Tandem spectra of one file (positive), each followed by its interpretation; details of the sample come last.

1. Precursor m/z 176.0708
91.0543 2 C7H7+ loss of C3H3NO2
105.0339 10 C7H5O+ loss of C3H5NO
118.0656 10 C8H8N+ loss of C2H2O2
120.0815 4 C8H10N+ loss of C2O2
125.0029 3
130.0654 33 C9H8N+ loss of CH2O2
131.0492 5 C9H7O+ loss of CH3NO
131.0682 2
134.0603 26 C8H8NO+ loss of C2H2O
134.0793 6
148.0755 3 C9H10NO+ loss of CO
148.0971 2
158.0601 20 C10H8NO+ loss of H2O
176.0709 100 C10H10NO2+ precursor
Result: Likely formula C10H9NO2 ([M+H]+, ion C10H10NO2+). RT = 150 s

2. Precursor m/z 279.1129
79.0548 2
106.0656 100 C7H8N+
146.0602 34 C9H8NO+
182.1176 2
223.1450 2
234.0913 6 C16H12NO+ loss of CH3NO
244.0759 2
261.0762 4
262.0864 11 C17H12NO2+ loss of NH3
279.1139 16 C17H15N2O2+ precursor
Result: Likely formula C17H14N2O2 ([M+H]+, ion C17H15N2O2+). RT = 154 s

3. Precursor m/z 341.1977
86.0968 6 C5H12N+
105.0704 5 C8H9+
155.1180 8 C8H15N2O+
159.0917 37 C10H11N2+
171.0918 55 C11H11N2+
183.0921 15 C12H11N2+
200.1182 12 C12H14N3+
228.1143 4 C13H14N3O+
235.1275 7
256.1080 3 C14H14N3O2+ loss of C5H11N
295.1622 4
303.3293 4
324.1715 13 C19H22N3O2+ loss of NH3
341.1992 100 C19H25N4O2+ precursor
Result: Likely formula C19H24N4O2 ([M+H]+, ion C19H25N4O2+). RT = 153 s

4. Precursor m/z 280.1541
70.0658 7 C4H8N+
71.0862 12 C5H11+
123.0443 12 C7H7O2+
136.0758 100 C8H10NO+
138.0550 8 C7H8NO2+
149.1073 26
150.1152 56
165.0550 51 C9H9O3+
167.0819 13
182.0816 36 C9H12NO3+ loss of C6H10O
185.0923 18
237.0784 7
252.1484 6
263.0550 7
Result: Ion formula C15H22NO4+; adduct and structure open. Class: Carboxylic acids and derivatives. RT = 160 s

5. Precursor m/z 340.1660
107.0496 17 C7H7O+
130.0653 2
136.0632 4
168.0535 3
182.1175 2
197.1075 3
206.1290 2
223.0869 4
233.1161 14 C12H15N3O2+•
234.1239 100 C12H16N3O2+
294.1602 7 C18H20N3O+ loss of CH2O2
312.1702 3
340.1662 49 C19H22N3O3+ precursor
Result: Likely formula C19H21N3O3 ([M+H]+, ion C19H22N3O3+). RT = 153 s

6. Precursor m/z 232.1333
84.0813 7 C5H10N+
86.0605 7 C4H8NO+
86.0971 6 C5H12N+
91.0548 9 C7H7+
100.0761 50 C5H10NO+
105.0703 10 C8H9+
112.0761 21 C6H10NO+
113.0709 3
115.0544 3
133.0649 84 C9H9O+ loss of C5H9NO
147.0438 4 C9H7O2+ loss of C5H11N
174.1279 3
214.1228 3 C14H16NO+ loss of H2O
232.1334 100 C14H18NO2+ precursor
Result: Likely formula C14H17NO2 ([M+H]+, ion C14H18NO2+). RT = 164 s.
Possible structures for C14H17NO2 [M+H]+ (probability): 0.07 CC(C)=CC(=O)NC1c2ccccc2CC1O | 0.06 CC=C(C)C(=O)NC1c2ccccc2CC1O | 0.05 O=C(NC1c2ccccc2CC1O)C1CCC1 | 0.04 CC1(C(=O)NC2c3ccccc3CC2O)CC1 | 0.78 none of these

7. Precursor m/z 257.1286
69.0706 3
84.0814 16 C5H10N+
112.0761 3
140.0707 100 C7H10NO2+
146.0601 5 C9H8NO+
229.0977 2
239.1180 5 C15H15N2O+ loss of H2O
257.1284 13 C15H17N2O2+ precursor
Result: Ion formula C15H17N2O2+; adduct and structure open. RT = 151 s

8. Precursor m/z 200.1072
74.0969 3
75.1002 2
115.0542 3 C9H7+ loss of C4H7NO
122.0602 5 C7H8NO+ loss of C6H6
129.0701 22 C10H9+ loss of C3H5NO
155.0857 6 C12H11+ loss of CH3NO
157.0769 1
157.1013 10 C12H13+ loss of HNCO
158.0968 5 C11H12N+ loss of C2H2O
172.0763 2
172.1122 42 C12H14N+ loss of CO
173.0710 1
182.0966 7 C13H12N+ loss of H2O
200.1071 100 C13H14NO+ precursor
Result: Ion formula C13H14NO+; adduct and structure open. RT = 152 s

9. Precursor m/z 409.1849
74.0972 9 C4H12N+
96.0062 5 C2H3NNaO2+
153.1001 100 C6H14N2NaO+
179.0793 7 C7H12N2NaO2+
209.1297 3
218.1284 3
235.0844 6 C13H12N2NaO+
251.0800 7 C13H12N2NaO2+
297.0876 6 C16H13N2O4+
303.3175 3
336.1687 51 C18H23N3NaO2+ loss of C2H3NO2
358.1112 4
365.1955 13 C19H26N4NaO2+ loss of CO2
409.1855 29 C20H26N4NaO4+ precursor
Result: Likely formula C20H26N4O4 ([M+Na]+, ion C20H26N4NaO4+). RT = 157 s

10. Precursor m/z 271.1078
84.0812 3
86.0605 3
130.0655 4
146.0596 3
158.0595 3
180.0803 4
212.0704 3
220.2466 3
223.0870 3
225.1023 100 C14H13N2O+ loss of CH2O2
239.1544 17
243.1122 4
254.0268 5
271.1087 12 C15H15N2O3+ precursor
Result: Ion formula C15H15N2O3+; adduct and structure open. RT = 161 s.
Possible structures for C15H14N2O3 [M+H]+ (probability): 0.16 2-(but-2-ynoylamino)-3-(1H-indol-3-yl)propanoic acid, CC#CC(=O)NC(Cc1c[nH]c2ccccc12)C(=O)O | 0.84 none of these

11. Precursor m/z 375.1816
74.0970 10 C4H12N+
91.0547 7 C7H7+
120.0808 6 C8H10N+
158.0840 4
159.0918 38 C10H11N2+
171.0917 70 C11H11N2+
183.0918 22 C12H11N2+
189.1028 8 C11H13N2O+
200.1183 14 C12H14N3+
228.1137 4 C13H14N3O+
256.1079 5 C14H14N3O2+
347.1857 3
358.1554 15 C22H20N3O2+ loss of NH3
375.1816 100 C22H23N4O2+ precursor
Result: Likely formula C22H22N4O2 ([M+H]+, ion C22H23N4O2+). RT = 151 s

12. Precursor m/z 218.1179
56.0502 4 C3H6N+
69.0706 3 C5H9+
70.0658 3 C4H8N+
98.0605 3 C5H8NO+
105.0339 7 C7H5O+
112.0760 4 C6H10NO+
122.0603 4 C7H8NO+ loss of C6H8O
129.0701 4 C10H9+ loss of C3H7NO2
140.0707 40 C7H10NO2+ loss of C6H6
155.0857 3 C12H11+ loss of CH5NO2
172.1121 7 C12H14N+ loss of CH2O2
200.1071 24 C13H14NO+ loss of H2O
201.0911 5 C13H13O2+ loss of NH3
218.1176 100 C13H16NO2+ precursor
Result: Likely formula C13H15NO2 ([M+H]+, ion C13H16NO2+). RT = 154 s.
Possible structures for C13H15NO2 [M+H]+ (probability): 0.35 3-benzoylazepan-2-one, O=C1NCCCCC1C(=O)c1ccccc1 | 0.04 3-phenacylpiperidin-2-one, O=C(CC1CCCNC1=O)c1ccccc1 (in silico) | 0.61 none of these

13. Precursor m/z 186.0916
72.0813 3
74.0971 4
86.0967 3
87.1002 3
130.0654 5 C9H8N+ loss of C3H4O
143.0731 8 C10H9N+•
143.0857 12 C11H11+ loss of HNCO
144.0810 5 C10H10N+ loss of C2H2O
144.1387 5
158.0605 10 C10H8NO+ loss of C2H4
158.0967 24 C11H12N+ loss of CO
159.0805 4 C11H11O+ loss of HCN
168.0810 12 C12H10N+ loss of H2O
186.0915 100 C12H12NO+ precursor
Result: Ion formula C12H12NO+; adduct and structure open. RT = 150 s

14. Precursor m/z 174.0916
57.0341 1 C3H5O+
91.0548 9 C7H7+ loss of C4H5NO
96.0448 2 C5H6NO+ loss of C6H6
118.0654 2 C8H8N+ loss of C3H4O
129.0701 18 C10H9+ loss of CH3NO
131.0732 4
131.0856 13 C10H11+ loss of HNCO
132.0810 10 C9H10N+ loss of C2H2O
146.0604 1 C9H8NO+ loss of C2H4
146.0966 3 C10H12N+ loss of CO
156.0811 3 C11H10N+ loss of H2O
157.0649 3 C11H9O+ loss of NH3
159.0679 3 C10H9NO+•
174.0915 100 C11H12NO+ precursor
Result: Ion formula C11H12NO+; adduct and structure open. RT = 157 s

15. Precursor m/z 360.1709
74.0971 14 C4H12N+
137.0710 12 C7H9N2O+
187.1235 3
215.1180 100 C13H15N2O+
315.1486 2
332.1752 5
360.1707 25 C22H22N3O2+ precursor
Result: Likely formula C22H21N3O2 ([M+H]+, ion C22H22N3O2+). RT = 162 s

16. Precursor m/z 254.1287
105.0702 3
108.0450 2
109.0764 10 C6H9N2+
118.0657 3 C8H8N+
122.0841 74 C7H10N2+•
132.0446 2
156.0115 4
197.1073 4 C13H13N2+ loss of C2H3NO
226.1341 36 C14H16N3+ loss of CO
237.1105 8
254.1289 100 C15H16N3O+ precursor
Result: Tentative composition C15H16N3O+. RT = 157 s

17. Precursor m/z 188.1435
69.0706 57 C5H9+
91.0546 19 C7H7+ loss of C6H11N
105.0702 58 C8H9+ loss of C5H9N
117.0702 24 C9H9+ loss of C4H9N
118.0652 14 C8H8N+ loss of C5H10
120.0811 69 C8H10N+ loss of C5H8
129.0704 10 C10H9+ loss of C3H9N
130.0648 13 C9H8N+ loss of C4H10
131.0733 12 C9H9N+•
132.0809 36 C9H10N+ loss of C4H8
143.0855 16 C11H11+ loss of C2H7N
146.0601 22
167.0553 16
188.1438 100 C13H18N+ precursor
Result: Ion formula C13H18N+; adduct and structure open. RT = 158 s

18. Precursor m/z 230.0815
129.0700 10 C10H9+
156.0809 100 C11H10N+ loss of C2H2O3
157.0839 3
184.0758 59 C12H10NO+ loss of CH2O2
185.0792 4
212.0706 33 C13H10NO2+ loss of H2O
213.0740 3
Result: Formula C13H11NO3 ([M+H]+), rings plus double bonds: 9. No structure assigned. RT = 160 s

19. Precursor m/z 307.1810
74.0969 3
86.0971 16 C5H12N+
91.0548 4
93.0703 5 C7H9+
103.0546 3
120.0812 11 C8H10N+
121.0651 77 C8H9O+
132.1019 3
180.0405 4
187.1231 100 C12H15N2+
262.0869 4
307.1811 52 C20H23N2O+ precursor
Result: Ion formula C20H23N2O+; adduct and structure open. RT = 163 s

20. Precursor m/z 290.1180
91.0548 7 C7H7+
129.0697 3
130.0652 4 C9H8N+
163.0581 3
168.0811 2
207.1501 4
230.0967 37 C17H12N+ loss of C2H4O2
231.1034 5
243.1032 3
244.1123 100 C18H14N+ loss of CH2O2
244.1409 4
245.1646 4
262.1930 2
272.1075 5 C19H14NO+ loss of H2O
Result: Ion formula C19H16NO2+; adduct and structure open. RT = 153 s

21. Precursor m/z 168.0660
70.0659 6 C4H8N+ loss of C4H2O3
80.9457 2
81.0342 5 C5H5O+ loss of C3H5NO2
84.9603 3
116.9666 13
122.0605 6 C7H8NO+ loss of CH2O2
126.0552 8 C6H8NO2+ loss of C2H2O
139.1230 2
139.9822 11
140.0907 2
140.1269 8
144.9608 3
150.0551 37 C8H8NO2+ loss of H2O
168.0658 100 C8H10NO3+ precursor
Result: Likely formula C8H9NO3 ([M+H]+, ion C8H10NO3+). RT = 152 s.
Possible structures for C8H9NO3 [M+H]+ (probability): 0.18 Pyridoxal, Cc1ncc(CO)c(C=O)c1O | 0.82 none of these

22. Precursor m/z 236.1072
71.0498 7 C4H7O+
91.0548 2
117.0577 12 C8H7N+•
120.0811 100 C8H10N+
130.0655 2
132.0446 44 C8H6NO+
149.0598 2
166.0864 31
180.0813 3
193.0883 10
208.0765 5 C14H10NO+ loss of C2H4
208.1121 15 C15H14N+ loss of CO
221.0837 6
236.1078 46 C16H14NO+ precursor
Result: Ion formula C16H14NO+; adduct and structure open. RT = 158 s

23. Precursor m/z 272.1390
74.0969 2
98.0971 7 C6H12N+
100.0762 8 C5H10NO+
126.0916 35 C7H12NO+
147.0558 4
173.0710 17 C10H9N2O+ loss of C5H9NO
239.1052 2
254.1017 5
254.1288 100 C15H16N3O+ loss of H2O
255.0588 3
272.1402 42 C15H18N3O2+ precursor
Result: Tentative composition C15H18N3O2+. RT = 159 s.
Possible structures for C15H17N3O2 [M+H]+ (probability): 0.11 CC(c1nc2ccccc2c(=O)[nH]1)N1CCCCC1=O (in silico) | 0.89 none of these

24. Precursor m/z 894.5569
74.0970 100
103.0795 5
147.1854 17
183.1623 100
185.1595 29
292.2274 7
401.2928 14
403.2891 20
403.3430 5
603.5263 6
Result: Unassigned. RT = 148 s

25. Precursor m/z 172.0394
57.0707 1
65.0393 2
72.0449 1
89.0391 1 C7H5+ loss of C3HNO2
89.0714 1
92.0499 1
93.0339 1
116.0498 20 C8H6N+ loss of C2O2
120.0445 1
134.0602 7
144.0445 20 C9H6NO+ loss of CO
144.0805 1
148.9776 1
172.0393 100 C10H6NO2+ precursor
Result: Ion formula C10H6NO2+; adduct and structure open. RT = 146 s

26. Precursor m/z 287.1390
83.0610 6 C4H7N2+
86.0970 10 C5H12N+
93.0703 4
121.0651 100 C8H9O+
125.0712 17 C6H9N2O+
128.1069 4
130.0652 12 C9H8N+
170.0601 4
203.1179 22 C12H15N2O+ loss of C4H4O2
204.1021 12 C12H14NO2+ loss of C4H5NO
241.0962 5
242.1285 5
245.1285 80 C14H17N2O2+ loss of C2H2O
287.1379 4 C16H19N2O3+ precursor
Result: Ion formula C16H19N2O3+; adduct and structure open. RT = 150 s

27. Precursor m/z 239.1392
82.0658 8 C5H8N+
84.0815 6 C5H10N+
94.0293 14 C5H4NO+
110.0605 29 C6H8NO+
118.0653 5 C8H8N+
122.0967 9 C8H12N+
130.0858 3
150.1279 100 C10H16N+ loss of C2H3NO3
165.1021 3
165.1390 11 C10H17N2+ loss of C2H2O3
194.1172 4 C11H16NO2+ loss of CH3NO
211.0898 8
211.1440 20 C11H19N2O2+ loss of CO
221.0712 17
Result: Tentative composition C12H19N2O3+. RT = 149 s

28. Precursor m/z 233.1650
69.0705 2
86.0606 5 C4H8NO+
86.0970 30 C5H12N+
91.0547 2
105.0702 22 C8H9+
120.0449 2
120.0810 100 C8H10N+
131.0491 3
132.0809 11 C9H10N+
146.0968 2
188.1435 71 C13H18N+ loss of CH3NO
219.8988 2
233.1654 15 C14H21N2O+ precursor
Result: Ion formula C14H21N2O+; adduct and structure open. Class: Carboxylic acids and derivatives. RT = 155 s

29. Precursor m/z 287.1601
55.0550 5 C4H7+
57.0706 29 C4H9+
72.0814 100 C4H10N+
85.0654 7 C5H9O+
86.0969 10 C5H12N+
114.0917 2
118.0865 19 C5H12NO2+
129.1025 6 C6H13N2O+
142.0864 9 C7H12NO2+
Result: Likely formula C13H22N2O5 ([M+H]+, ion C13H23N2O5+). Class: Carboxylic acids and derivatives. RT = 162 s

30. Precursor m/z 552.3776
70.0658 100 C4H8N+
86.0969 30 C5H12N+
88.8910 3
183.1497 26 C10H19N2O+
185.9155 3
211.1440 33 C11H19N2O2+
229.1304 6 C9H17N4O3+
229.1550 67 C11H21N2O3+
291.2921 4
324.2274 8
525.2241 3
Result: Likely formula C28H49N5O6 ([M+H]+, ion C28H50N5O6+). Class: Carboxylic acids and derivatives. RT = 158 s.
Possible structures for C28H49N5O6 [M+H]+ (probability): 0.22 CC(C)CC(N)C(=O)N1CCCC1C(=O)NC(CC(C)C)C(=O)N1CCCC1C(=O)NC(CC(C)C)C(=O)O | 0.14 CCC(C)C(N)C(=O)N1CCCC1C(=O)NC(C(=O)N1CCCC1C(=O)NC(C(=O)O)C(C)CC)C(C)CC (in silico) | 0.64 none of these

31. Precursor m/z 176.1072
98.0604 5 C5H8NO+ loss of C6H6
103.0545 4 C8H7+ loss of C3H7NO
104.0702 2
105.0338 49 C7H5O+ loss of C4H9N
117.0699 4 C9H9+ loss of C2H5NO
118.0653 8 C8H8N+ loss of C3H6O
120.0810 4 C8H10N+ loss of C3H4O
125.0029 2
130.0653 31 C9H8N+ loss of C2H6O
131.0494 10 C9H7O+ loss of C2H7N
134.0603 22 C8H8NO+ loss of C3H6
134.0792 3
158.0600 20
176.1068 100 C11H14NO+ precursor
Result: Ion formula C11H14NO+; adduct and structure open. RT = 149 s

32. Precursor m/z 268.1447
84.0813 6 C5H10N+
123.0919 100 C7H11N2+
135.0918 21 C8H11N2+
136.0997 13 C8H12N2+•
146.0601 21 C9H8NO+
240.1497 3
250.1340 6 C16H16N3+ loss of H2O
268.1445 48 C16H18N3O+ precursor
Result: Likely formula C16H17N3O ([M+H]+, ion C16H18N3O+). RT = 157 s

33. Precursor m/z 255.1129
81.0341 4 C5H5O+
110.0605 41 C6H8NO+
128.0710 3
130.0655 2
138.0551 50 C7H8NO2+
144.0449 3
170.0965 4 C12H12N+ loss of C3H3NO2
184.0757 3
185.1075 43 C12H13N2+ loss of C3H2O2
210.0916 5 C14H12NO+ loss of CH3NO
211.1234 5 C14H15N2+ loss of CO2
213.1024 100 C13H13N2O+ loss of C2H2O
227.1176 5 C14H15N2O+ loss of CO
255.1128 22 C15H15N2O2+ precursor
Result: Ion formula C15H15N2O2+; adduct and structure open. RT = 164 s.
Possible structures for C15H14N2O2 [M+H]+ (probability): 0.25 3-[2-(1H-indol-3-yl)-2-oxoethylidene]piperidin-2-one, O=C1NCCCC1=CC(=O)c1c[nH]c2ccccc12 | 0.75 none of these

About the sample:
Species: Bacillus subtilis
Treatment: untreated control
Project: ChemProp2-Xenobiotic Metabolism
Keywords: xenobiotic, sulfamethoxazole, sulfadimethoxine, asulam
